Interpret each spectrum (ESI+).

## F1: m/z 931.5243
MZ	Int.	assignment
163.0602	100	C6H11O5+
85.0285	97	C4H5O2+
145.0494	88	C6H9O4+
97.0285	85	C5H5O2+
127.0389	73	C6H7O3+
133.0496	62	C5H9O4+
115.0391	58	C5H7O3+
91.0390	48	C3H7O3+
73.0288	40	C3H5O2+
61.0289	25	C2H5O2+
295.1022	25	C11H19O9+
457.3664	25	C30H49O3+
439.3557	14	C30H47O2+
259.0809	13	C11H15O7+
241.0703	13	C11H13O6+
421.3470	11	C30H45O+
223.0598	11	C11H11O5+
69.0339	11	C4H5O+
95.0853	10	C7H11+
86.0964	9
447.3468	8	C28H47O4+
57.0340	8	C3H5O+
620.7111	7
617.2427	7	C28H41O15+
325.1121	6	C12H21O10+
107.0857	6	C8H11+
103.0389	6	C4H7O3+
536.1486	6
-> Likely formula C47H78O18 ([M+H]+, ion C47H79O18+). Observed at 236 s.

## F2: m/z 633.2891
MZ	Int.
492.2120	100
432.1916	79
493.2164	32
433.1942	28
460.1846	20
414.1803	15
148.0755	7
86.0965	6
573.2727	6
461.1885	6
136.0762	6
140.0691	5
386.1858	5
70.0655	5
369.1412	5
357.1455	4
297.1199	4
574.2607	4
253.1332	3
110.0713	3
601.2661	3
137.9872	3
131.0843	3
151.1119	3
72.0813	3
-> Unknown. Observed at 244 s.

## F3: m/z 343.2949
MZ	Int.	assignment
240.2320	100	C15H30NO+
241.2357	19
95.0854	15	C7H11+
293.2109	13
109.1011	11	C8H13+
275.1985	10
81.0701	9	C6H9+
67.0546	6	C5H7+
93.0697	5
69.0701	5
107.0854	5
147.1165	4
183.1739	3	C12H23O+
97.1012	3
133.1010	3
121.1013	2
83.0855	2	C6H11+
299.0298	2
89.0597	2
91.0542	2
119.0853	2
123.1168	2
149.0956	2
294.2140	2
57.0704	2	C4H9+
157.1004	2
139.1115	2
308.2940	2
-> Level 3: C19H38N2O3 | [M+H]+ | Lauramidopropyl betaine or isomer | CCCCCCCCCCCC(=O)NCCC[N+](C)(C)CC(=O)[O-] Chain, branch and double-bond positions are not determined. Compound class: Carboxylic acids and derivatives. Observed at 257 s.

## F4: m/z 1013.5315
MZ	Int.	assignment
423.3622	100	C30H47O+
85.0286	83	C4H5O2+
141.0182	48	C6H5O4+
109.1013	44	C8H13+
95.0856	39	C7H11+
203.1791	36	C15H23+
424.3666	28
129.0547	27	C6H9O3+
189.1637	26	C14H21+
71.0494	24	C4H7O+
89.0235	23	C3H5O3+
135.1168	22	C10H15+
161.1330	22	C12H17+
133.1012	21	C10H13+
405.3526	19	C30H45+
149.1325	19	C11H17+
121.1013	18	C9H13+
217.1951	17	C16H25+
107.0858	17	C8H11+
177.1642	17	C13H21+
229.1942	14	C17H25+
159.1167	14	C12H15+
147.0653	13	C6H11O4+
163.1483	13	C12H19+
147.1172	13	C11H15+
207.1749	13	C14H23O+
81.0701	12	C6H9+
175.1481	12	C13H19+
-> Composition C51H81O20+; not identified further. Observed at 263 s.
Chance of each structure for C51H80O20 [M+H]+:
CC1OC(OC2C(OC3C(OC4CCC5(C)C(CCC6(C)C5CC=C5C7CC(C)(C)CC(OC=CC(=O)O)C7(C)CCC56C)C4(C)CO)OC(C(=O)O)C(O)C3O)OC(CO)C(O)C2O)C(O)C(O)C1O: 0.19
not listed: 0.81

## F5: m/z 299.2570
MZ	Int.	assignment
97.1012	100	C7H13+
83.0857	99	C6H11+
69.0702	94	C5H9+
81.0701	76	C6H9+
95.0855	64	C7H11+
121.1011	63	C9H13+
109.1012	52	C8H13+
180.1019	47
67.0546	42	C5H7+
55.0548	40
249.1842	39
111.1168	37	C8H15+
147.1166	37	C11H15+
107.0857	35	C8H11+
133.1013	35	C10H13+
93.0699	33	C7H9+
135.1167	31	C10H15+
263.2390	28	C18H31O+ (loss of 2 H2O)
166.0862	28
57.0705	27	C4H9+
161.1326	22	C12H17+
245.2264	22	C18H29+ (loss of 3 H2O)
175.1483	20
123.1167	20	C9H15+
163.1479	19	C12H19+
137.0963	19	C9H13O+
119.0855	19	C9H11+
149.1326	19	C11H17+
-> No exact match. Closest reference: FA 18:2 ([M+H]+ 281.2475), shifted by +18.0106 (+H2O). That gives C18H35O3+. Suggests water added: a hydrated form, or a less dehydrated ion of the same compound. Treat the relationship as a lead only. Observed at 271 s.

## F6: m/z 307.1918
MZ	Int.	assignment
151.0754	100	C9H11O2+
191.1064	17	C12H15O2+
152.0791	11
73.0651	8
163.0756	7	C10H11O2+
95.0856	7	C7H11+
271.1680	6
289.1794	6	C18H25O3+ (loss of H2O)
150.0675	5
81.0702	5	C6H9+
123.1169	4	C9H15+
109.1011	4	C8H13+
162.0680	4
192.1095	4
126.1040	4
203.1070	4
151.1122	2	C10H15O+
69.0702	2	C5H9+
93.0699	2	C7H9+
149.0957	2
135.0806	2
105.0697	2	C8H9+
133.1015	2	C10H13+
288.1725	2
107.0858	2	C8H11+
59.0496	2
121.1014	2	C9H13+
274.1507	2
-> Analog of 5'-Carboxy-alpha-chromanol (Cc1c(C)c2c(c(C)c1O)CCC(C)(CCCC(C)C(=O)O)O2); mass difference -14.0157, -CH2. Likely C18H26O4, observed as [M+H]+. The formula is firmer than the structure. Observed at 275 s.

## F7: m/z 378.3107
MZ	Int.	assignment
378.3116	100	C22H40N3O2+ precursor
332.3055	36	C21H38N3+ (loss of CH2O2)
305.2945	36	C20H37N2+ (loss of C2H3NO2)
95.0604	10	C5H7N2+
334.3211	9	C21H40N3+ (loss of CO2)
333.3093	8
306.2961	7
121.0646	4	C8H9O+
67.0547	4	C5H7+
81.0699	4	C6H9+
93.0699	2	C7H9+
95.0855	2	C7H11+
317.2950	2	C21H37N2+ (loss of CH3NO2)
243.1421	2
69.0702	2	C5H9+
335.3239	2
91.0544	2	C7H7+
71.0859	1
171.1197	1
107.0854	1
121.1012	1
117.0695	1
127.1550	1
133.1013	1
105.0704	1
72.0811	1
122.0697	1
165.0506	1
-> Likely formula C22H39N3O2 ([M+H]+, ion C22H40N3O2+). Likely class: Carboxylic acids and derivatives. Observed at 276 s.
Chance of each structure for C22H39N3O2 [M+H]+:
CCCCCCCCCCCCCCCC1NC(C(=O)O)Cc2[nH]cnc21 (in silico): 0.19
not listed: 0.81

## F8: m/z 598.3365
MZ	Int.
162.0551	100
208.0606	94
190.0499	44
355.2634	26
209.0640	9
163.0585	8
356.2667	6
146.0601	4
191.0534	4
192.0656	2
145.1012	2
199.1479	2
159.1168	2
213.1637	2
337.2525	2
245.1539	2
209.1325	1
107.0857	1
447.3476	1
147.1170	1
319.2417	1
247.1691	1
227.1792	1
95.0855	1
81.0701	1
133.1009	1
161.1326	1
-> No confident match or formula. Observed at 290 s.

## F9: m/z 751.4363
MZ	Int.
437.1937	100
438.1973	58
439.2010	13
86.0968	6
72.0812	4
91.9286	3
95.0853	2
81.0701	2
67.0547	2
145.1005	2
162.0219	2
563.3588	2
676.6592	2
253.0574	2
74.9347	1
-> Unassigned. Observed at 291 s.

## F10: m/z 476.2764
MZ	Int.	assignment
335.2579	100	C21H35O3+
62.0605	58	C2H8NO+
95.0856	29	C7H11+
81.0702	27	C6H9+
336.2614	24
67.0547	21	C5H7+
93.0699	20	C7H9+
119.0856	17	C9H11+
107.0857	16	C8H11+
109.1012	16	C8H13+
121.1011	16	C9H13+
304.2629	15	C20H34NO+
79.0545	14	C6H7+
135.1171	11	C10H15+
69.0703	10	C5H9+
133.1014	10	C10H13+
149.0967	9	C10H13O+
147.1169	8	C11H15+
105.0698	8	C8H9+
91.0543	8	C7H7+
151.0758	7	C9H11O2+
261.2216	7	C18H29O+
123.1172	7	C9H15+
145.1015	7	C11H13+
149.1326	7	C11H17+
98.9843	7	H4O4P+
55.0549	6	C4H7+
159.1170	6	C12H15+
-> lysophosphatidylethanolamine; LPE 18:3; C23H42NO7P; [M+H]+. Observed at 293 s.

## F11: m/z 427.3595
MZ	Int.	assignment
149.0962	100	C10H13O+
95.0855	64	C7H11+
109.1013	55	C8H13+
119.0855	52	C9H11+
161.1326	49	C12H17+
219.1745	47	C15H23O+
121.1013	44	C9H13+
107.0856	43	C8H11+
81.0700	42	C6H9+
201.1637	40	C15H21+
159.1168	37	C12H15+
177.1637	35	C13H21+
133.1012	34	C10H13+
135.1168	32	C10H15+
105.0698	30	C8H9+
175.1483	30	C13H19+
145.1013	30	C11H13+
189.1638	29	C14H21+
147.1169	28	C11H15+
173.1328	27	C13H17+
149.1320	25	C11H17+
215.1799	24	C16H23+
123.1169	23	C9H15+
93.0700	23	C7H9+
205.1582	22	C14H21O+
233.1903	21	C16H25O+
187.1485	18	C14H19+
203.1799	18	C15H23+
-> Composition C29H47O2+; not identified further. Likely class: Prenol lipids. Observed at 301 s.

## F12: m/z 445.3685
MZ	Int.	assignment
149.0962	100	C10H13O+
95.0856	43	C7H11+
219.1750	32	C15H23O+
119.0855	31	C9H11+
427.3627	27
81.0701	26	C6H9+
109.1015	26	C8H13+
175.1486	26	C13H19+
121.1011	26	C9H13+
135.1168	24	C10H15+
201.1635	23	C15H21+
159.1173	23	C12H15+
133.1010	22	C10H13+
409.3533	20
161.1326	20	C12H17+
189.1633	18	C14H21+
177.1645	17	C13H21+
123.1168	17	C9H15+
215.1796	16	C16H23+
107.0854	16	C8H11+
150.0994	15
233.1900	15	C16H25O+
149.1327	14	C11H17+
105.0699	13	C8H9+
147.1170	13	C11H15+
145.1013	13	C11H13+
193.1587	12	C13H21O+
173.1331	12	C13H17+
-> Level 3: related to the [M+H]+ ion of Allobetulin, CC1(C)CCC23CCC4(C)C(CCC5C6(C)CCC(O)C(C)(C)C6CCC54C)C2C1OC3, with +O -CH2 (+1.9793 Da). So [M+H]+ of C29H48O3. The formula is firmer than the structure. Observed at 302 s.

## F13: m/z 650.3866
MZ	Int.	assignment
177.1639	100	C13H21+
439.3213	53	C29H43O3+
121.1009	33	C9H13+
155.0107	32
180.1017	25	C10H14NO2+
95.0855	25	C7H11+
149.1324	24	C11H17+
189.1637	20	C14H21+
199.1479	19	C15H19+
203.1792	19	C15H23+
104.1067	19
245.1540	18	C16H21O2+
109.1012	17	C8H13+
98.9840	16
135.1167	16	C10H15+
263.1639	16	C16H23O3+
81.0700	16	C6H9+
145.1010	16	C11H13+
161.1328	15	C12H17+
217.1586	15	C15H21O+
107.0857	14	C8H11+
149.0967	12	C10H13O+
421.3102	9	C29H41O2+
119.0856	9	C9H11+
211.0369	9
159.1165	8	C12H15+
203.1432	8	C14H19O+
440.3222	8
-> Composition C35H56NO10+; not identified further. Observed at 305 s.

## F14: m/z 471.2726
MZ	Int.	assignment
299.2574	100	C18H35O3+
300.2607	22
155.0104	14	C3H8O5P+
57.0704	11	C4H9+
95.0855	10	C7H11+
71.0858	9	C5H11+
81.0701	8	C6H9+
98.9841	7	H4O4P+
69.0702	6	C5H9+
109.1012	6	C8H13+
85.1013	6	C6H13+
83.0857	5	C6H11+
435.2499	5	C21H40O7P+ (loss of 2 H2O)
97.1010	4
123.1169	3
57.0340	3
111.1169	3
173.0207	3
67.0546	3
60.0449	2
137.1327	2
216.1603	2
121.1012	1
125.1325	1
55.0547	1
243.2314	1
379.2238	1
436.2533	1
-> Lipid LPG 15:0 (C21H43O9P, [M+H]+); chains and positions are not fixed. Observed at 306 s.

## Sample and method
Organism or sample type: Mus musculus
MS platform: Q Exactive
Preparation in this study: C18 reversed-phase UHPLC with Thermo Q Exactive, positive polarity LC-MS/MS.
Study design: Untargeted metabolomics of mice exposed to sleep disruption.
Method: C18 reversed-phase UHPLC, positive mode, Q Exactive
Treatment: sleep disruption (group not specified)
Strain: C57BL/6N
Dataset: ONR MouseStudy
